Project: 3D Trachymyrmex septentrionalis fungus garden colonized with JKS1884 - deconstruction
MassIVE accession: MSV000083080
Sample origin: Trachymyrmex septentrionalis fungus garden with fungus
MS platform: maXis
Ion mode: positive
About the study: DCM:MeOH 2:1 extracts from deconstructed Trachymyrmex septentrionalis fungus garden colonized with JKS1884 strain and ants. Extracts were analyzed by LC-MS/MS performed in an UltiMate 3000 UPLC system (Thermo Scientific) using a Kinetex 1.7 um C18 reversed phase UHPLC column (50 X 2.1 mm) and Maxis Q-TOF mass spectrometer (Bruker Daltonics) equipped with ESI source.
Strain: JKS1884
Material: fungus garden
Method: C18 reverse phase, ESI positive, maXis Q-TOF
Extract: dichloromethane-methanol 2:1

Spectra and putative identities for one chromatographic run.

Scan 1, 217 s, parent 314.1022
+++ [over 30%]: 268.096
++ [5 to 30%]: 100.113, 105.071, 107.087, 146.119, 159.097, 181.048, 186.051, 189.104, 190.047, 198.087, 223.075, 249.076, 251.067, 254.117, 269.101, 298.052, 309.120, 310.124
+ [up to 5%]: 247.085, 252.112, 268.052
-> Ion C17H16NO5+, likely [M+H]+ of C17H15NO5; structure open. Likely class: Carboxylic acids and derivatives.
Peak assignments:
105.071: C8H9+
107.087: C8H11+
223.075: C15H11O2+ loss of C2H5NO3
249.076: C13H13O5+ loss of C4H3N
268.096: C16H14NO3+ loss of CH2O2
Chance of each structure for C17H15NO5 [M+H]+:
O=C(O)C(Cc1ccccc1)N1Cc2c(O)cc(O)cc2C1=O (in silico) 0.19
something else 0.81

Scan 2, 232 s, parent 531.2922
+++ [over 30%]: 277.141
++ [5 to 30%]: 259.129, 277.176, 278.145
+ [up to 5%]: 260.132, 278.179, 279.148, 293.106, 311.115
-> Composition C28H44NaO8+; not identified further.
Peak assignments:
277.141: C14H22NaO4+

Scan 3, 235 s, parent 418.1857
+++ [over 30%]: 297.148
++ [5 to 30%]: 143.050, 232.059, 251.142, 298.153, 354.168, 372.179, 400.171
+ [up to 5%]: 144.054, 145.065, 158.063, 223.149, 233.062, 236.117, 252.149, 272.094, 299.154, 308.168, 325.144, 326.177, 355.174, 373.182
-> Composition C22H28NO7+; not identified further.
Peak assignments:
143.050: C10H7O+
251.142: C18H19O+
297.148: C19H21O3+
354.168: C18H26O7+•

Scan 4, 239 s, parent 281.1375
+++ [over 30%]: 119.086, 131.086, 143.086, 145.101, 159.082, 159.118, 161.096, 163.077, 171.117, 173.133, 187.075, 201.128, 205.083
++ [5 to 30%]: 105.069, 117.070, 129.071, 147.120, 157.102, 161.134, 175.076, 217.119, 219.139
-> Ion C15H21O5+, likely [M+H]+ of C15H20O5; structure open.
Peak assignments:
117.070: C9H9+
119.086: C9H11+
129.071: C10H9+
131.086: C10H11+
143.086: C11H11+
145.101: C11H13+
157.102: C12H13+
159.118: C12H15+
161.096: C11H13O+
171.117: C13H15+
173.133: C13H17+
175.076: C11H11O2+
187.075: C12H11O2+ loss of C3H10O3
201.128: C14H17O+ loss of CH4O4
219.139: C14H19O2+ loss of CH2O3

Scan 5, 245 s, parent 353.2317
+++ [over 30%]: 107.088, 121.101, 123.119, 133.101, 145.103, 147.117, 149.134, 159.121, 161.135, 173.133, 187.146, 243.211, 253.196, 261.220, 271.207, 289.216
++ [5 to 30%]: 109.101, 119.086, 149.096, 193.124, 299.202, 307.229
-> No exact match. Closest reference: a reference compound, C=CC1(C)CC(O)C2(CCC3C(C)(C(=O)O)CCCC3(C)C2=O)C1 ([M+H]+ 335.2217), shifted by +18.0106 (+H2O). 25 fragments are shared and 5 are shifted. Ion formula C20H33O5+. The link is tentative.
Peak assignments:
109.101: C8H13+
119.086: C9H11+
121.101: C9H13+
133.101: C10H13+
147.117: C11H15+
149.096: C10H13O+
149.134: C11H17+
173.133: C13H17+
243.211: C18H27+
253.196: C19H25+
271.207: C19H27O+ loss of CH6O4
289.216: C19H29O2+ loss of CH2O2 + H2O
299.202: C20H27O2+ loss of 3 H2O
307.229: C19H31O3+ loss of CH2O2

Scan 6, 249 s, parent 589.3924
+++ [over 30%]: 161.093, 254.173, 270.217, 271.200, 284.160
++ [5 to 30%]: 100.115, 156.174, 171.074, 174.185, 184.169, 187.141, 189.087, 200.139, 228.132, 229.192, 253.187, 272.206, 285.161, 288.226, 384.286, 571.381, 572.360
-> Ion C27H53N6O8+, likely [M+H]+ of C27H52N6O8; structure open.
Peak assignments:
156.174: C10H22N+
161.093: C6H13N2O3+
174.185: C10H24NO+
184.169: C11H22NO+
189.087: C7H13N2O4+
229.192: C12H25N2O2+
253.187: C9H25N4O4+
254.173: C12H22N4O2+•
270.217: C14H28N3O2+
284.160: C13H22N3O4+
384.286: C20H38N3O4+
571.381: C27H51N6O7+ loss of H2O

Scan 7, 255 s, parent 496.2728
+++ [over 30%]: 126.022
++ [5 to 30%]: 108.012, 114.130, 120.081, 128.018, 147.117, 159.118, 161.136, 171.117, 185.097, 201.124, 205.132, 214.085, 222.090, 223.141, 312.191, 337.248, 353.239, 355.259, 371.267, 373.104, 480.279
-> Composition C26H42NO6S+; not identified further.
Peak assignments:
108.012: C2H6NO2S+
120.081: C8H10N+
126.022: C2H8NO3S+
128.018: CH6NO6+
147.117: C11H15+
159.118: C12H15+
161.136: C9H21S+
171.117: C13H15+
185.097: C13H13O+
214.085: C13H12NO2+
353.239: C20H35NO2S+•

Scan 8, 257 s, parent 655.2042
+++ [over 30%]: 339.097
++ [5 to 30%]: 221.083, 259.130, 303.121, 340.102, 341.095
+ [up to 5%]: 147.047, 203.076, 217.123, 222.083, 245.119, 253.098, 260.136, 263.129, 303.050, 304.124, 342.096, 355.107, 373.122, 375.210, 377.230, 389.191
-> Composition C30H42Cl2NaO10+; not identified further.
Peak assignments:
259.130: C14H20NaO3+
339.097: C15H21ClNaO5+

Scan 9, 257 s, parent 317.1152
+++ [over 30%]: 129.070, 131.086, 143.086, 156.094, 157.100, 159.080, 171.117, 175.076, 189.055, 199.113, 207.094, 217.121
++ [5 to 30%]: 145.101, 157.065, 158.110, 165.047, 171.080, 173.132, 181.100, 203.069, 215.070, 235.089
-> Level 3: C15H21ClO5 | [M+H]+ | Heptelidic acid chlorohydrin or isomer | CC(C)C1CCC(O)(CCl)C2C(=O)OCC(C(=O)O)=CC12.
Peak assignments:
129.070: C10H9+
131.086: C10H11+
143.086: C11H11+
145.101: C11H13+
156.094: C12H12+•
157.065: C11H9O+
159.080: C11H11O+
165.047: C10H10Cl+
171.117: C13H15+
173.132: C13H17+
199.113: C14H15O+
207.094: C13H16Cl+
235.089: C14H16ClO+ loss of CH6O4

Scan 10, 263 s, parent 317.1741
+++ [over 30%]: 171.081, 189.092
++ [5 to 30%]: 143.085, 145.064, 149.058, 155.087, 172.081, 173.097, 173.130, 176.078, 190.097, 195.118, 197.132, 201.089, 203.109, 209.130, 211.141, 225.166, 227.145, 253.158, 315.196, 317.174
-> Composition C19H25O4+; not identified further.
Peak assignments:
155.087: C12H11+
171.081: C12H11O+
173.097: C12H13O+
189.092: C12H13O2+
195.118: C15H15+
197.132: C15H17+
253.158: C18H21O+ loss of CH2O2 + H2O
317.174: precursor

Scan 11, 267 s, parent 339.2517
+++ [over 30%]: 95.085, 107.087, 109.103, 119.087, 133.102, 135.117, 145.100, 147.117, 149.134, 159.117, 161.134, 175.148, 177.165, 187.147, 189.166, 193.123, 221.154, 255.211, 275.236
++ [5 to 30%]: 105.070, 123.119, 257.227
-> Ion C20H35O4+, likely [M+H]+ of C20H34O4; structure open.
Peak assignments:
95.085: C7H11+
105.070: C8H9+
107.087: C8H11+
135.117: C10H15+
147.117: C11H15+
159.117: C12H15+
161.134: C12H17+
175.148: C13H19+
177.165: C13H21+
193.123: C12H17O2+
221.154: C14H21O2+
255.211: C19H27+ loss of CH8O4
257.227: C19H29+ loss of CH6O4
275.236: C19H31O+ loss of CH2O2 + H2O

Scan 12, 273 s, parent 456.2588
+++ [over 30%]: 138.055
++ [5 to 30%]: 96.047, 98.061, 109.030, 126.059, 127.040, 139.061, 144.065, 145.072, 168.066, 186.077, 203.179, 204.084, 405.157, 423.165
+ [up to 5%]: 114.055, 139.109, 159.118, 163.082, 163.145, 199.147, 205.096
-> Composition C23H38NO8+; not identified further.
Peak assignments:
98.061: C5H8NO+
127.040: C6H7O3+
138.055: C7H8NO2+
144.065: C6H10NO3+
168.066: C8H10NO3+
186.077: C8H12NO4+
203.179: C15H23+

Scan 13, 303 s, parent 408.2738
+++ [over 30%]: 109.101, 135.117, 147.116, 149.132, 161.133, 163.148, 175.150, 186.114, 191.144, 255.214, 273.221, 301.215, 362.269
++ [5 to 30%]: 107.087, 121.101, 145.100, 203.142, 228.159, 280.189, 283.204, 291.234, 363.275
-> Ion C23H38NO5+, likely [M+H]+ of C23H37NO5; structure open.
Peak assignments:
109.101: C8H13+
121.101: C9H13+
135.117: C10H15+
147.116: C11H15+
149.132: C11H17+
161.133: C12H17+
163.148: C12H19+
186.114: C9H16NO3+
191.144: C13H19O+
228.159: C12H22NO3+
273.221: C19H29O+
291.234: C19H31O2+
362.269: C22H36NO3+ loss of CH2O2
Chance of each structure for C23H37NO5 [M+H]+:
C=C1CCC2C(C)(C(=O)O)CCCC2(C)C1CCC(C)CC(=O)NC(C)C(=O)O (in silico) 0.09
C=C1CCC2C(C)(C(=O)NC(C)C(=O)O)CCCC2(C)C1CCC(C)CC(=O)O (in silico) 0.03
something else 0.88

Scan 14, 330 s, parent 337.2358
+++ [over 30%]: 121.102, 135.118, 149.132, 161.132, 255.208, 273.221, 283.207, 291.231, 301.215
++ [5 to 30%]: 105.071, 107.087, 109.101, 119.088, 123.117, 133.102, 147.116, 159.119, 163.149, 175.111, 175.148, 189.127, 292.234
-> Ion C20H33O4+, likely [M+H]+ of C20H32O4; structure open.
Peak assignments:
109.101: C8H13+
121.102: C9H13+
123.117: C9H15+
133.102: C10H13+
135.118: C10H15+
149.132: C11H17+
161.132: C12H17+
163.149: C12H19+
175.111: C12H15O+
175.148: C13H19+
189.127: C13H17O+
273.221: C19H29O+ loss of CH2O2 + H2O
283.207: C20H27O+ loss of 3 H2O
291.231: C19H31O2+ loss of CH2O2
Chance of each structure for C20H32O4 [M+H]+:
Dihydroagathic acid, C=C1CCC2C(C)(C(=O)O)CCCC2(C)C1CCC(C)CC(=O)O 0.23
something else 0.77

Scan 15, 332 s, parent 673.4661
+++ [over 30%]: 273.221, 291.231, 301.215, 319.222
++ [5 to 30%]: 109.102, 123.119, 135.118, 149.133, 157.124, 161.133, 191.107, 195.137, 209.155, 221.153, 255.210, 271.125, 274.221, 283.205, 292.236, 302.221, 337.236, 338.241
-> Composition C40H65O8+; not identified further.
Peak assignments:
109.102: C8H13+
135.118: C10H15+
149.133: C11H17+
161.133: C12H17+
191.107: C12H15O2+
221.153: C14H21O2+
255.210: C19H27+
273.221: C19H29O+
283.205: C20H27O+
291.231: C19H31O2+
337.236: C20H33O4+

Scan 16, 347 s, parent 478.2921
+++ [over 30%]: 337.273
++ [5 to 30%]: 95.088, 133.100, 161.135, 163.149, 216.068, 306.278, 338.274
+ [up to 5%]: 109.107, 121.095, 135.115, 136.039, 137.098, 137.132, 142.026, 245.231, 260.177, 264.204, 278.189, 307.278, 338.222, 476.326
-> LPE 18:2, C23H44NO7P, [M+H]+; lysophosphatidylethanolamine by its class-specific fragments.
Peak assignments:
136.039: C7H6NO2+
163.149: C12H19+
337.273: C21H37O3+

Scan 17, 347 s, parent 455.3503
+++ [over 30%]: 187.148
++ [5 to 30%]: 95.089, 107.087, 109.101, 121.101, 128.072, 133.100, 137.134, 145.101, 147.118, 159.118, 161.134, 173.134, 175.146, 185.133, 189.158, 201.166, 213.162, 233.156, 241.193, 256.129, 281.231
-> Composition C30H47O3+; not identified further.
Peak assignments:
109.101: C8H13+
121.101: C9H13+
145.101: C11H13+
159.118: C12H15+
185.133: C14H17+
187.148: C14H19+

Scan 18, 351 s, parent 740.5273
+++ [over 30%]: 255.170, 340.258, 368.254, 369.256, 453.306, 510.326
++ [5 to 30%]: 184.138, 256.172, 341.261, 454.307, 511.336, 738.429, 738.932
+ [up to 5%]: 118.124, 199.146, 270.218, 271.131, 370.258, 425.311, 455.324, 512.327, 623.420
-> Ion C37H70N7O8+, likely [M+H]+ of C37H69N7O8; structure open.
Peak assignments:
255.170: C13H23N2O3+
340.258: C13H34N5O5+
368.254: C19H34N3O4+
455.324: C23H43N4O5+
510.326: C20H44N7O8+
511.336: C27H47N2O7+

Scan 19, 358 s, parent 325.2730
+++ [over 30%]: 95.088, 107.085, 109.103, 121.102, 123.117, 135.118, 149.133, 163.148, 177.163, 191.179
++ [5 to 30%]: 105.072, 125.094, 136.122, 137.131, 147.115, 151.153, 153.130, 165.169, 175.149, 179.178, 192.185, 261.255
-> Ion C20H37O3+, likely [M+H]+ of C20H36O3; structure open.
Peak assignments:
107.085: C8H11+
121.102: C9H13+
123.117: C9H15+
135.118: C10H15+
149.133: C11H17+
163.148: C12H19+
175.149: C13H19+

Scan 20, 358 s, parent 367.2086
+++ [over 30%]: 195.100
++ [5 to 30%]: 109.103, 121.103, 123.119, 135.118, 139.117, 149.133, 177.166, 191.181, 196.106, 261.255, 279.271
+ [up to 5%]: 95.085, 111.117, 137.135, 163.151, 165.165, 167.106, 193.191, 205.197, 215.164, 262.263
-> Composition C18H32NaO6+; not identified further.
Peak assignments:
95.085: C7H11+
149.133: C11H17+
165.165: C12H21+
195.100: C9H16NaO3+
